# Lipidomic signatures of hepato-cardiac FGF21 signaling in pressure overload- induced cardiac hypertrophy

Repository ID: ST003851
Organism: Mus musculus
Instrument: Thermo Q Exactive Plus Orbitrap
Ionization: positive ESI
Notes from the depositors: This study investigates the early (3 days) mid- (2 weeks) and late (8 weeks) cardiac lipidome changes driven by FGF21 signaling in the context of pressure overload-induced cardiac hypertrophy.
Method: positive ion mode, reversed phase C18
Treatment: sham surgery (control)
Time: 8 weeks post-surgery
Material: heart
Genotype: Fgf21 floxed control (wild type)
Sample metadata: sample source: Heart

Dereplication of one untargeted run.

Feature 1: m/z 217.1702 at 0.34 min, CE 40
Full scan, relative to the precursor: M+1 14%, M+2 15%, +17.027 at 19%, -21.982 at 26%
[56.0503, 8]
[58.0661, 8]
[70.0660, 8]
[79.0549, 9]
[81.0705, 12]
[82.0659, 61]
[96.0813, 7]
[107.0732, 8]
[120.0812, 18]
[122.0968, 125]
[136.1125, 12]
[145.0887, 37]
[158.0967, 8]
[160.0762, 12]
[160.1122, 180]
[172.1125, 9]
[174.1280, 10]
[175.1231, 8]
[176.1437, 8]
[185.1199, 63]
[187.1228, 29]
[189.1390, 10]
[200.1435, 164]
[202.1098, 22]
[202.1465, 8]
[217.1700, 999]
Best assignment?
C14H21N2+; most likely C14H20N2 as [M+H]+. No structure assigned. Estimated probability 0.86.

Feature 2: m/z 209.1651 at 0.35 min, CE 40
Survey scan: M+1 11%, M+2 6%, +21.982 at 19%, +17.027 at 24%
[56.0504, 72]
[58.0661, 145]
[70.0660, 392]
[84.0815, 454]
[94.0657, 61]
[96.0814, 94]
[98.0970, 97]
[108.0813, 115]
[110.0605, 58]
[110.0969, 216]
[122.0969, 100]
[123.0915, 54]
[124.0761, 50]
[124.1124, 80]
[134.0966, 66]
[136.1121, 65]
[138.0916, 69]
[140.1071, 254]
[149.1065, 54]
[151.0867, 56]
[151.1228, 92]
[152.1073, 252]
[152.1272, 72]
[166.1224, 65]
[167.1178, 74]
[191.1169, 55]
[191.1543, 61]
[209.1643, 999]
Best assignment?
Unknown.

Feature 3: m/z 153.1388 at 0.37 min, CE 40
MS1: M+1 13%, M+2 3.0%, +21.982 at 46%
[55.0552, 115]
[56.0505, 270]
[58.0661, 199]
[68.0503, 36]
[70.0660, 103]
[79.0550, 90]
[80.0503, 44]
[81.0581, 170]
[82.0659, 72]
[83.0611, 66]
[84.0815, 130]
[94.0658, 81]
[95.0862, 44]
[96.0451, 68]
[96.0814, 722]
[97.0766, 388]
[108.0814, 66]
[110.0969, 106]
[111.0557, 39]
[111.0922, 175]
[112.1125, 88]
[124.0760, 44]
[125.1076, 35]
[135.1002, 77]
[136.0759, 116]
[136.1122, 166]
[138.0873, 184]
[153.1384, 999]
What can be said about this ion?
Composition C9H17N2+; not identified further. Estimated probability 1.00.

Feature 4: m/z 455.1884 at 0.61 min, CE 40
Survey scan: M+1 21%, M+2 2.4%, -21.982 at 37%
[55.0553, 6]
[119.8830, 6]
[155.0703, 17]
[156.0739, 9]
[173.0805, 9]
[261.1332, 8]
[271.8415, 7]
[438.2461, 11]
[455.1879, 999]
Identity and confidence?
Unassigned.

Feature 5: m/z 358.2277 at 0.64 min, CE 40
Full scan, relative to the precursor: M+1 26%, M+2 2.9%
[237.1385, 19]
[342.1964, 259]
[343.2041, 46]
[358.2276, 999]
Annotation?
Unassigned.

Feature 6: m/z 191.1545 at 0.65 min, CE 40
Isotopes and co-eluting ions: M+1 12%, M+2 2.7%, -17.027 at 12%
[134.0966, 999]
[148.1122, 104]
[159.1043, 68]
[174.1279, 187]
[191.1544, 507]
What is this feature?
Composition C12H19N2+; not identified further. Estimated probability 0.99.

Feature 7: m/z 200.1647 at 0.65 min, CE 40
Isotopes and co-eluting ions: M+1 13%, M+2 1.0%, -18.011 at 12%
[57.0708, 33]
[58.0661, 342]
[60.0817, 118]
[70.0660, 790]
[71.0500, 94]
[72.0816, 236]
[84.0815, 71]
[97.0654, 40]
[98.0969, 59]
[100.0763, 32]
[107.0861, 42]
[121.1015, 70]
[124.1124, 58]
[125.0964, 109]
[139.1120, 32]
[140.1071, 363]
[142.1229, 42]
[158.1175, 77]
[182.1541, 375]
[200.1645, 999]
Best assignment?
Composition C11H22NO2+; not identified further. Estimated probability 0.93.

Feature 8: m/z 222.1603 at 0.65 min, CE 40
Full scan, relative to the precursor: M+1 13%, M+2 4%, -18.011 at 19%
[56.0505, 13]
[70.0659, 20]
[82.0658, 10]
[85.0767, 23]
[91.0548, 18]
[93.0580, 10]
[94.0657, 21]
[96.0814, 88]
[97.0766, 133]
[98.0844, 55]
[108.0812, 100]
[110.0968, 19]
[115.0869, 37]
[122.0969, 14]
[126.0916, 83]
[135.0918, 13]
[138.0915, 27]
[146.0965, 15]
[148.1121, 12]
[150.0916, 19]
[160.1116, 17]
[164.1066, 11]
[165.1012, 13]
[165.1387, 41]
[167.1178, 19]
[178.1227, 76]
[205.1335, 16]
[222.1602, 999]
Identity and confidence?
Best ion formula, uncertain: C12H20N3O+. Estimated probability 0.52.

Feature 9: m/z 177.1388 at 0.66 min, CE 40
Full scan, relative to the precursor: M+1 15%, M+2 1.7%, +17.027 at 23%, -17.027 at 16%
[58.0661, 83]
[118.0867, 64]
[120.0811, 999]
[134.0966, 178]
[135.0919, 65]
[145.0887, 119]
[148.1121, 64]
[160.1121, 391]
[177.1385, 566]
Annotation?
Composition C11H17N2+; not identified further. Estimated probability 1.00.

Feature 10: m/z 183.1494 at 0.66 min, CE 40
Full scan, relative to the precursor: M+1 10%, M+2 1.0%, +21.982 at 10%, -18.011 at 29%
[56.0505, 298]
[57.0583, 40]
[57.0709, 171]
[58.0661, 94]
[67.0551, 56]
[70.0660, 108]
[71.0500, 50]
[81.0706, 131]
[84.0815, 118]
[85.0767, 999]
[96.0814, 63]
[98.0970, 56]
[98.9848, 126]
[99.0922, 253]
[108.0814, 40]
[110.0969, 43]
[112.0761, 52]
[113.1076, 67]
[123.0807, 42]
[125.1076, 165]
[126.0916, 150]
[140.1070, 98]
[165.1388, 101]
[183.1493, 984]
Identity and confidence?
Composition C10H19N2O+; not identified further. Estimated probability 0.95.

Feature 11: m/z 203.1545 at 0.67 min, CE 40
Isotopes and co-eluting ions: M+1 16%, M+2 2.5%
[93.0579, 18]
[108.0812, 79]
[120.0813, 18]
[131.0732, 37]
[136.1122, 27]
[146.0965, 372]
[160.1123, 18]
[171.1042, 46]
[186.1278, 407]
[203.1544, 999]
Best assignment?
Composition C13H19N2+; not identified further. Estimated probability 0.96.

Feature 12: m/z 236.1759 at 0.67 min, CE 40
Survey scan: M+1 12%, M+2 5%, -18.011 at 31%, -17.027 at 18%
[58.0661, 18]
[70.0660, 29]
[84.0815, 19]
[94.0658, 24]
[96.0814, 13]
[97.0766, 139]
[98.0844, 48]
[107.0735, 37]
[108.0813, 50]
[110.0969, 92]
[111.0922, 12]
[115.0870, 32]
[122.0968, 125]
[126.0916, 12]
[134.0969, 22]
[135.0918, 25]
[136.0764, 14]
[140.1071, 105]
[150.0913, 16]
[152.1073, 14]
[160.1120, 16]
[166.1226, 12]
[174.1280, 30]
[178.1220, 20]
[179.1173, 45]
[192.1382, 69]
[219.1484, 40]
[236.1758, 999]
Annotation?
Composition C13H22N3O+; not identified further. Another ion of the same compound would help confirm this. Estimated probability 0.97.

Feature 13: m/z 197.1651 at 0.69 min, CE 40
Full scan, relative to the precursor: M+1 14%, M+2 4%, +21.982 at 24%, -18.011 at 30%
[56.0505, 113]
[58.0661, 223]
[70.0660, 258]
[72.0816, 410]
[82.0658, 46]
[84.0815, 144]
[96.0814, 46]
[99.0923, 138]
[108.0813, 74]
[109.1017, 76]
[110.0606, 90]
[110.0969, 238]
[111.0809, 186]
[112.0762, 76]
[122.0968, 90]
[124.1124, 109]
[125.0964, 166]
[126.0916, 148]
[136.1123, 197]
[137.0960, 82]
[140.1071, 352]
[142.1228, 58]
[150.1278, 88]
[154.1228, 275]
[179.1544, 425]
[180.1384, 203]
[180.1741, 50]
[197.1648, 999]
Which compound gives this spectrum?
Composition C11H21N2O+; not identified further. Estimated probability 0.98.

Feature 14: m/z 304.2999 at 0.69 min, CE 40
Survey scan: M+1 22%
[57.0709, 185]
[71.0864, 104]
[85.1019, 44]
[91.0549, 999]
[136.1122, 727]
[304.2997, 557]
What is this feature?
Composition C21H38N+; not identified further. Estimated probability 1.00.

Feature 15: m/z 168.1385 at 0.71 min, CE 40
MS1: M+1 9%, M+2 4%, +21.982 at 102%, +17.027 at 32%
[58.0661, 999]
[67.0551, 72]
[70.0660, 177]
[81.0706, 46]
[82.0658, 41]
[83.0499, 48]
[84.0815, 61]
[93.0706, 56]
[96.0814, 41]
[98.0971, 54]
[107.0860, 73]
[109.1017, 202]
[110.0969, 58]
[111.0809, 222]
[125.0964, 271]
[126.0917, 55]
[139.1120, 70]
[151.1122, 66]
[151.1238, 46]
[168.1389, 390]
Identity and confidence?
Composition C10H18NO+; not identified further. Estimated probability 0.99.

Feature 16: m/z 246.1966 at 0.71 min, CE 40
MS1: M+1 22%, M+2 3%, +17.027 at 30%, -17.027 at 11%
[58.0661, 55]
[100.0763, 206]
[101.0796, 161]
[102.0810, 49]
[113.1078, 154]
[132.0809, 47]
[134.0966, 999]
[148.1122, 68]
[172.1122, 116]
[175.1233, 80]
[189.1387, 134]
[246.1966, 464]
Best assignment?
Level 4: C15H23N3 | [M+H]+.

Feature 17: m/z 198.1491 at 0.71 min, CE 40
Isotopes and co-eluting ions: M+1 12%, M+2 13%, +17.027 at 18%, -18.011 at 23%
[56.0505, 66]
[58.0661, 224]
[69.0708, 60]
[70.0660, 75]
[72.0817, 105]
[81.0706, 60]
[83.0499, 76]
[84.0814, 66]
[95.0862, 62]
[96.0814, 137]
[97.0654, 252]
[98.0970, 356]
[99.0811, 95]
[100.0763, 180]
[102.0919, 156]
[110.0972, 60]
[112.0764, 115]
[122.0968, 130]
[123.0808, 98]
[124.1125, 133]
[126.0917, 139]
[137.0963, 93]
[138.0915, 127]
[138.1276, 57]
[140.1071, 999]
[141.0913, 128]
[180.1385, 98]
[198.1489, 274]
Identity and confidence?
Composition C11H20NO2+; not identified further. Estimated probability 0.97.

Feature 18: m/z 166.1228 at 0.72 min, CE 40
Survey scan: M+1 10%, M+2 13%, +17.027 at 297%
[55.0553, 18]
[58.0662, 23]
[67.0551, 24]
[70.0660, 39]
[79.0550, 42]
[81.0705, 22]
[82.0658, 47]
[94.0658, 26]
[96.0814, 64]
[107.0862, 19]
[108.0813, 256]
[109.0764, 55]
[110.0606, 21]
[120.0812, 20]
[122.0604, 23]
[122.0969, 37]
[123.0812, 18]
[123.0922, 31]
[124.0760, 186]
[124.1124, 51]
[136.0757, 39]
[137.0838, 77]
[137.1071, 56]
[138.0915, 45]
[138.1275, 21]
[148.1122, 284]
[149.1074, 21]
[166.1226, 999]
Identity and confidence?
Composition C10H16NO+; not identified further. Estimated probability 1.00.

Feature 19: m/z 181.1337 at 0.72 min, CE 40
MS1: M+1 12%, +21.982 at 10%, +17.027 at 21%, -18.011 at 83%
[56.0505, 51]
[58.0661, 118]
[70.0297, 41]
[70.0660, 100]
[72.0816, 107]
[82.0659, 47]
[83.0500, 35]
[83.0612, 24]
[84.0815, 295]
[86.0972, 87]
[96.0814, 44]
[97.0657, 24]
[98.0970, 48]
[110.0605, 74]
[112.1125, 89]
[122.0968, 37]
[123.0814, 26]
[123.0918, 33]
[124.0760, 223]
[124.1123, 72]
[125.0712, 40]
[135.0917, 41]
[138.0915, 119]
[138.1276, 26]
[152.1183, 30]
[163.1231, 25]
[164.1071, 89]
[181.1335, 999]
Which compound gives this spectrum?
Composition C10H17N2O+; not identified further. Estimated probability 0.99.

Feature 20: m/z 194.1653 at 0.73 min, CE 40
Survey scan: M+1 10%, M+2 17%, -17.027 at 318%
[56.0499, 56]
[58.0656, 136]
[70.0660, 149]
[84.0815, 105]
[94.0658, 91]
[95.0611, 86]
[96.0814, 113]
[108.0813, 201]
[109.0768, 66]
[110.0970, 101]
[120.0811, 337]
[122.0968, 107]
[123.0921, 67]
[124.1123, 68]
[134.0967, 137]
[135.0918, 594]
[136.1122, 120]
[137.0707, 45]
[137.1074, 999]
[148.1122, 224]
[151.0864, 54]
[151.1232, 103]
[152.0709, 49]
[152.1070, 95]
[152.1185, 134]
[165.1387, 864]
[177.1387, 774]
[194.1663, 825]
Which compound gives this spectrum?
Composition C11H20N3+; not identified further. Estimated probability 0.99.

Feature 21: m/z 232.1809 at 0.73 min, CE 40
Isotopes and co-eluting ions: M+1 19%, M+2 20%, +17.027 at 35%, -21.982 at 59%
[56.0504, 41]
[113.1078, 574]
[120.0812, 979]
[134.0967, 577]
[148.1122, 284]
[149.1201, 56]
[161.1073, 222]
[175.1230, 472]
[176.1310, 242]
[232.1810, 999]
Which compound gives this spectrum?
Composition C14H22N3+; not identified further. Another ion of the same compound would help confirm this. Estimated probability 0.97.

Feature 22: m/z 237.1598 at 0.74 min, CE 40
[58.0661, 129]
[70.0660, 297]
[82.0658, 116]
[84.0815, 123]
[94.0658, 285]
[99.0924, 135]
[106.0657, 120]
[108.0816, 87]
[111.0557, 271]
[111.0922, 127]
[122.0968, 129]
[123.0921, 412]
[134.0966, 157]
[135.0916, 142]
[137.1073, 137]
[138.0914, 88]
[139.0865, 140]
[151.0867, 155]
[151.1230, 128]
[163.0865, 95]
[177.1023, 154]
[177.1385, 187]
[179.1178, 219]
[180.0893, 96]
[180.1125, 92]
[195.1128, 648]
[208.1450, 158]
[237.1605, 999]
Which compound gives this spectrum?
Composition C13H21N2O2+; not identified further. Another ion of the same compound would help confirm this. Estimated probability 0.96.
